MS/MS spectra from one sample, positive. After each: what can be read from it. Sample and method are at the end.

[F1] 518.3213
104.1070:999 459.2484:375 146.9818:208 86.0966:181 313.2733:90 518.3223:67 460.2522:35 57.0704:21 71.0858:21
[M+Na]+ of LPC 16:0, C24H50NO7P; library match, given at the level the spectrum supports. Class: lysophosphatidylcholine. Observed at 6.1 min.
Peak assignments: 57.0704: C4H9+; 71.0858: C5H11+; 86.0966: C5H12N+; 104.1070: C5H14NO+; 146.9818: C2H5NaO4P+; 313.2733: C19H37O3+; 459.2484: C21H41NaO7P+ loss of C3H9N; 518.3223: precursor

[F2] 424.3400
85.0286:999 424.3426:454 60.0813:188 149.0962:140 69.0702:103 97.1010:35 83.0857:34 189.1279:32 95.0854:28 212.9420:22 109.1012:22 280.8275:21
The ion is C25H46NO4+. Class: Fatty Acyls. Observed at 6.3 min.
Peak assignments: 60.0813: C3H10N+; 69.0702: C5H9+; 85.0286: C4H5O2+; 149.0962: C10H13O+; 424.3426: precursor

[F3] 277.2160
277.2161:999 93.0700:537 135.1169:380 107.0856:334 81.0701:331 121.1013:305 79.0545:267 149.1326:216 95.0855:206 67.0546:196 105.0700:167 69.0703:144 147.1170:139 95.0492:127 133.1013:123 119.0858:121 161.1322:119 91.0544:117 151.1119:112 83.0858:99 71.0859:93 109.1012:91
The ion is C18H29O2+. Observed at 6.4 min.
Peak assignments: 67.0546: C5H7+; 69.0703: C5H9+; 71.0859: C5H11+; 79.0545: C6H7+ loss of C12H22O2; 81.0701: C6H9+ loss of C12H20O2; 83.0858: C6H11+ loss of C12H18O2; 91.0544: C7H7+ loss of C11H22O2; 93.0700: C7H9+ loss of C11H20O2; 95.0492: C6H7O+ loss of C12H22O; 95.0855: C7H11+ loss of C11H18O2; 105.0700: C8H9+ loss of C10H20O2; 107.0856: C8H11+ loss of C10H18O2; 109.1012: C8H13+ loss of C10H16O2; 119.0858: C9H11+ loss of C9H18O2; 121.1013: C9H13+ loss of C9H16O2; 133.1013: C10H13+ loss of C8H16O2; 135.1169: C10H15+ loss of C8H14O2; 147.1170: C11H15+ loss of C7H14O2; 149.1326: C11H17+ loss of C7H12O2; 151.1119: C10H15O+ loss of C8H14O; 161.1322: C12H17+ loss of C6H12O2; 277.2161: precursor

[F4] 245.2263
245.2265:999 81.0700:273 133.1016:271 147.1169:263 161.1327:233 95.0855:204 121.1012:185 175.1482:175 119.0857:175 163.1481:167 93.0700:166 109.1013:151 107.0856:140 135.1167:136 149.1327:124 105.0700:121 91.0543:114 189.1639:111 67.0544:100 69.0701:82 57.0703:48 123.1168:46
The ion is C18H29+. Observed at 6.3 min.
Peak assignments: 57.0703: C4H9+ loss of C14H20; 67.0544: C5H7+ loss of C13H22; 69.0701: C5H9+ loss of C13H20; 81.0700: C6H9+ loss of C12H20; 91.0543: C7H7+ loss of C11H22; 93.0700: C7H9+ loss of C11H20; 95.0855: C7H11+ loss of C11H18; 105.0700: C8H9+ loss of C10H20; 107.0856: C8H11+ loss of C10H18; 109.1013: C8H13+ loss of C10H16; 119.0857: C9H11+ loss of C9H18; 121.1012: C9H13+ loss of C9H16; 123.1168: C9H15+ loss of C9H14; 133.1016: C10H13+ loss of C8H16; 135.1167: C10H15+ loss of C8H14; 147.1169: C11H15+ loss of C7H14; 149.1327: C11H17+ loss of C7H12; 161.1327: C12H17+ loss of C6H12; 163.1481: C12H19+ loss of C6H10; 175.1482: C13H19+ loss of C5H10; 189.1639: C14H21+ loss of C4H8; 245.2265: precursor

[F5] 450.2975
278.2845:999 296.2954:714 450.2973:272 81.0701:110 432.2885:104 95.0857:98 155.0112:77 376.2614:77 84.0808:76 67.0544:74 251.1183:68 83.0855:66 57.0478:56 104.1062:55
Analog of LPE O-16:1; mass difference +12.0000, +C. Formula C22H44NO6P, [M+H]+. The link is tentative. Observed at 6.2 min.
Peak assignments: 81.0701: C6H9+; 83.0855: C6H11+; 84.0808: C5H10N+; 95.0857: C7H11+; 155.0112: C3H8O5P+; 278.2845: C19H36N+ loss of C3H9O6P; 296.2954: C19H38NO+ loss of C3H7O5P; 376.2614: C19H39NO4P+ loss of C3H6O2; 432.2885: C22H43NO5P+ loss of H2O; 450.2973: precursor

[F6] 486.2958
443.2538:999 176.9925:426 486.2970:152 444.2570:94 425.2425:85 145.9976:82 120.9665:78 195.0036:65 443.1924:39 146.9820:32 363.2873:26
[M+Na]+ of LPE O-18:2, C23H46NO6P. Observed at 6.4 min.
Peak assignments: 145.9976: C2H6NNaO3P+; 176.9925: C3H7NaO5P+; 195.0036: C3H9NaO6P+; 425.2425: C21H39NaO5P+ loss of C2H7NO; 443.2538: C21H41NaO6P+ loss of C2H5N; 486.2970: precursor

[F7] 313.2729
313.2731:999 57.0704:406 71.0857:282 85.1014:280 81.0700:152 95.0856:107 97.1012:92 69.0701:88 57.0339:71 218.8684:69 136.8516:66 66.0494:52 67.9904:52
The ion is C19H37O3+. Class: Glycerolipids. Possibly formed in the source. Observed at 6.1 min.
Peak assignments: 57.0339: C3H5O+; 57.0704: C4H9+; 69.0701: C5H9+; 71.0857: C5H11+; 81.0700: C6H9+; 85.1014: C6H13+; 95.0856: C7H11+; 97.1012: C7H13+; 313.2731: precursor

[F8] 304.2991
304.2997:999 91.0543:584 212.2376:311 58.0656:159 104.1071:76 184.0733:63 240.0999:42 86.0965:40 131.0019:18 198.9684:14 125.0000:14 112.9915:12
Benzododecinium, CCCCCCCCCCCC[N+](C)(C)Cc1ccccc1 or a close isomer (C21H38N, [M]+). Class: Benzene and substituted derivatives. Observed at 6.0 min.
Peak assignments: 58.0656: C3H8N+; 86.0965: C5H12N+; 91.0543: C7H7+; 212.2376: C14H30N+ loss of C7H8; 304.2997: precursor
Ranked candidates for C21H38N [M]+: Benzododecinium, CCCCCCCCCCCC[N+](C)(C)Cc1ccccc1, p=0.94; none of these, p=0.06

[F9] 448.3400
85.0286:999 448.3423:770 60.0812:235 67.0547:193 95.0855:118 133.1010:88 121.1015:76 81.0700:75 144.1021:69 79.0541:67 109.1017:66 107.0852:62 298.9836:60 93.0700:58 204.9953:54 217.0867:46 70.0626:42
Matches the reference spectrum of CAR 20:4: C27H45NO4, ion [M+H]+. Double-bond position and branching are not determined. (acylcarnitine). Observed at 6.3 min.
Peak assignments: 60.0812: C3H10N+; 67.0547: C5H7+; 79.0541: C6H7+; 81.0700: C6H9+; 85.0286: C4H5O2+; 93.0700: C7H9+; 95.0855: C7H11+; 107.0852: C8H11+; 109.1017: C8H13+; 133.1010: C10H13+; 448.3423: precursor

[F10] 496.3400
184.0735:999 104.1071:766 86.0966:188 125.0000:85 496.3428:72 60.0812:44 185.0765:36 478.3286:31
Lipid: LPC 16:0 (C24H50NO7P, [M+H]+). Observed at 6.5 min.
Peak assignments: 60.0812: C3H10N+; 86.0966: C5H12N+; 104.1071: C5H14NO+; 125.0000: C2H6O4P+; 184.0735: C5H15NO4P+; 496.3428: precursor

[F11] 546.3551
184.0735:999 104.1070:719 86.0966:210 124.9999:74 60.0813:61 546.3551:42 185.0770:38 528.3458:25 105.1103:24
LPC 20:3, C28H52NO7P, [M+H]+; lysophosphatidylcholine by its class-specific fragments. Observed at 6.2 min.
Peak assignments: 60.0813: C3H10N+; 86.0966: C5H12N+; 104.1070: C5H14NO+; 124.9999: C2H6O4P+; 184.0735: C5H15NO4P+; 546.3551: precursor

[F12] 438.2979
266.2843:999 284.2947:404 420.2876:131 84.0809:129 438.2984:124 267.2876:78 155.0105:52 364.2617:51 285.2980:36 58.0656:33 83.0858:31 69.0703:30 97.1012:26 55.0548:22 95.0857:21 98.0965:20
LPE O-16:1, C21H44NO6P, [M+H]+ (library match). Class: ether lysophosphatidylethanolamine. Observed at 6.3 min.
Peak assignments: 83.0858: C6H11+; 84.0809: C5H10N+; 95.0857: C7H11+; 97.1012: C7H13+; 98.0965: C6H12N+; 155.0105: C3H8O5P+; 266.2843: C18H36N+ loss of C3H9O6P; 284.2947: C18H38NO+ loss of C3H7O5P; 364.2617: C18H39NO4P+ loss of C3H6O2; 420.2876: C21H43NO5P+ loss of H2O; 438.2984: precursor

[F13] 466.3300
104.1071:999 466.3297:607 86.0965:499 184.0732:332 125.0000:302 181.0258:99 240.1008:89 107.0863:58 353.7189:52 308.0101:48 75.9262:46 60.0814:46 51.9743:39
[M+H]+ of LPC O-15:1, C23H48NO6P. Observed at 6.1 min.
Peak assignments: 60.0814: C3H10N+; 86.0965: C5H12N+; 104.1071: C5H14NO+; 107.0863: C8H11+; 125.0000: C2H6O4P+; 181.0258: C5H10O5P+; 184.0732: C5H15NO4P+; 240.1008: C8H19NO5P+; 466.3297: precursor

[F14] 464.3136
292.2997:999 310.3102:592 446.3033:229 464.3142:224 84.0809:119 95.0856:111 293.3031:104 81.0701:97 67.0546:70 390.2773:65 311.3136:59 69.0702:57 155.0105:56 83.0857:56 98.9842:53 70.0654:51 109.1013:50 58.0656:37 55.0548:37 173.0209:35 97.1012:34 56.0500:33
Ion C23H47NO6P+, likely [M+H]+ of C23H46NO6P; structure open. Class: Glycerophospholipids. Observed at 6.4 min.
Peak assignments: 67.0546: C5H7+; 69.0702: C5H9+; 70.0654: C4H8N+; 81.0701: C6H9+; 83.0857: C6H11+; 84.0809: C5H10N+; 95.0856: C7H11+; 98.9842: H4O4P+; 109.1013: C8H13+; 155.0105: C3H8O5P+; 292.2997: C20H38N+ loss of C3H9O6P; 310.3102: C20H40NO+ loss of C3H7O5P; 390.2773: C20H41NO4P+ loss of C3H6O2; 446.3033: C23H45NO5P+ loss of H2O; 464.3142: precursor
Ranked candidates for C23H46NO6P [M+H]+: CCCCCC=CCC=CCCCCCCCCNCCOP(=O)(O)OCC(O)CO (in silico), p=0.13; none of these, p=0.87

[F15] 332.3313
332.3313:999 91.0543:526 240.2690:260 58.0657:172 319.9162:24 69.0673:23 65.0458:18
The ion is C23H42N+. Class: Benzene and substituted derivatives. Observed at 6.6 min.
Peak assignments: 58.0657: C3H8N+; 91.0543: C7H7+; 240.2690: C16H34N+ loss of C7H8; 332.3313: precursor

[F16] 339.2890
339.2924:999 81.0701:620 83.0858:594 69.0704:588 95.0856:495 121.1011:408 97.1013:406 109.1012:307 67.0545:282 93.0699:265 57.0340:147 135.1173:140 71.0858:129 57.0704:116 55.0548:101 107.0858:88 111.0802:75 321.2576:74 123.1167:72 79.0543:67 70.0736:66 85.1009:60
Not annotated. Observed at 6.1 min.

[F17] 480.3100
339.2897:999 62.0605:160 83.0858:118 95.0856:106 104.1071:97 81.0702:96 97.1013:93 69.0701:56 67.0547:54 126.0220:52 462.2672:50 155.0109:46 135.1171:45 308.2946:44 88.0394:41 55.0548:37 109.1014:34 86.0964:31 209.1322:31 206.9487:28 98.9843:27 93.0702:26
LPE 18:1, C23H46NO7P, [M+H]+; lysophosphatidylethanolamine by its class-specific fragments. Double-bond position and branching are not determined. Observed at 6.2 min.
Peak assignments: 62.0605: C2H8NO+; 67.0547: C5H7+; 69.0701: C5H9+; 81.0702: C6H9+; 83.0858: C6H11+; 88.0394: C3H6NO2+; 95.0856: C7H11+; 97.1013: C7H13+; 135.1171: C10H15+; 155.0109: C3H8O5P+; 308.2946: C20H38NO+ loss of C3H9O6P; 339.2897: C21H39O3+ loss of C2H8NO4P

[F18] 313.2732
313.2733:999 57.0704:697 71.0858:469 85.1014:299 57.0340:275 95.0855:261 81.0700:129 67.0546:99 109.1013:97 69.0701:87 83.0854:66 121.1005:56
The ion is C19H37O3+. Class: Glycerolipids. Observed at 6.6 min.
Peak assignments: 57.0340: C3H5O+; 57.0704: C4H9+; 67.0546: C5H7+; 69.0701: C5H9+; 71.0858: C5H11+; 81.0700: C6H9+; 83.0854: C6H11+; 85.1014: C6H13+; 95.0855: C7H11+; 109.1013: C8H13+; 121.1005: C9H13+ loss of C10H24O3; 313.2733: precursor

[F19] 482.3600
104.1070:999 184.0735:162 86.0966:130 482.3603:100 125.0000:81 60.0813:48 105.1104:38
C24H52NO6P, seen as [M+H]+: LPC O-16:0. Class: ether lysophosphatidylcholine. Observed at 6.3 min.
Peak assignments: 60.0813: C3H10N+; 86.0966: C5H12N+; 104.1070: C5H14NO+; 125.0000: C2H6O4P+; 184.0735: C5H15NO4P+; 482.3603: precursor

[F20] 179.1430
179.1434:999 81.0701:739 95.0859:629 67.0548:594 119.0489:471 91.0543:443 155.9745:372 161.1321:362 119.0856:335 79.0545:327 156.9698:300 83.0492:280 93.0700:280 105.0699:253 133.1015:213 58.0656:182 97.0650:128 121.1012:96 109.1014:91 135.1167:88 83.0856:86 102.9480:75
The ion is C12H19O+. Observed at 6.4 min.
Peak assignments: 67.0548: C5H7+ loss of C7H12O; 79.0545: C6H7+ loss of C6H12O; 81.0701: C6H9+ loss of C6H10O; 83.0492: C5H7O+ loss of C7H12; 83.0856: C6H11+ loss of C6H8O; 91.0543: C7H7+ loss of C5H12O; 93.0700: C7H9+ loss of C5H10O; 95.0859: C7H11+ loss of C5H8O; 97.0650: C6H9O+ loss of C6H10; 105.0699: C8H9+ loss of C4H10O; 109.1014: C8H13+ loss of C4H6O; 119.0856: C9H11+ loss of C3H8O; 121.1012: C9H13+ loss of C3H6O; 133.1015: C10H13+ loss of C2H6O; 135.1167: C10H15+ loss of C2H4O; 161.1321: C12H17+ loss of H2O; 179.1434: precursor

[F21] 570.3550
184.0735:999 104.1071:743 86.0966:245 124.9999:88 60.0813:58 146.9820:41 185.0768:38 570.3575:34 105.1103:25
Ion C30H53NO7P+, likely [M+H]+ of C30H52NO7P; structure open. Class: Glycerophospholipids. Observed at 6.1 min.
Peak assignments: 60.0813: C3H10N+; 86.0966: C5H12N+; 104.1071: C5H14NO+; 124.9999: C2H6O4P+; 184.0735: C5H15NO4P+; 570.3575: precursor

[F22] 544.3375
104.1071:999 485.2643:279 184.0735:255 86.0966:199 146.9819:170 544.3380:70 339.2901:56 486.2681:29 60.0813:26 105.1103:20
LPC 18:1, C26H52NO7P, [M+Na]+ (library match). Class: lysophosphatidylcholine. Observed at 6.4 min.
Peak assignments: 86.0966: C5H12N+; 104.1071: C5H14NO+; 146.9819: C2H5NaO4P+; 339.2901: C21H39O3+; 485.2643: C23H43NaO7P+ loss of C3H9N; 544.3380: precursor

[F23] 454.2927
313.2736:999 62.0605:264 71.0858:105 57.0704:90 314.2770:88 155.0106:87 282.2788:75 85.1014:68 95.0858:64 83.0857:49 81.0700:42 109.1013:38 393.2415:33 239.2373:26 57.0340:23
Lipid: LPE 16:0 (C21H44NO7P, [M+H]+). Observed at 6.1 min.
Peak assignments: 57.0704: C4H9+; 62.0605: C2H8NO+; 71.0858: C5H11+; 81.0700: C6H9+; 83.0857: C6H11+; 85.1014: C6H13+; 95.0858: C7H11+; 155.0106: C3H8O5P+; 282.2788: C18H36NO+ loss of C3H9O6P; 313.2736: C19H37O3+ loss of C2H8NO4P

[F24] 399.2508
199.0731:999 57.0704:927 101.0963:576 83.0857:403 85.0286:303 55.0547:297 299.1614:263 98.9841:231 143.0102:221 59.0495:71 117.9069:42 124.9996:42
Tri(butoxyethyl)phosphate, CCCCOCCOP(=O)(OCCOCCCC)OCCOCCCC; C18H39O7P, [M+H]+. No standard was run. Class: Organic phosphoric acids and derivatives. Observed at 6.4 min.
Peak assignments: 55.0547: C4H7+; 57.0704: C4H9+ from *CCCC; 59.0495: C3H7O+; 83.0857: C6H11+; 85.0286: C4H5O2+; 98.9841: H4O4P+; 101.0963: C6H13O+ from *CCOCCCC; 124.9996: C2H6O4P+; 143.0102: C2H8O5P+; 199.0731: C6H16O5P+; 299.1614: C12H28O6P+ from *OP(=O)(OCCOCCCC)OCCOCCCC
Ranked candidates for C18H39O7P [M+H]+: Tri(butoxyethyl)phosphate, CCCCOCCOP(=O)(OCCOCCCC)OCCOCCCC, p=0.97; none of these, p=0.03

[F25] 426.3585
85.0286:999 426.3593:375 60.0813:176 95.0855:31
The ion is C25H48NO4+. Class: Fatty Acyls. Observed at 6.6 min.
Peak assignments: 60.0813: C3H10N+; 85.0286: C4H5O2+; 426.3593: precursor

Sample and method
Species: Mus musculus
Acquired on: Q Exactive
Extract: methanol-water (1:1)
Method: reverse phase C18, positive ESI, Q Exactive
Project: ABX 3D Mouse Plates 1-16
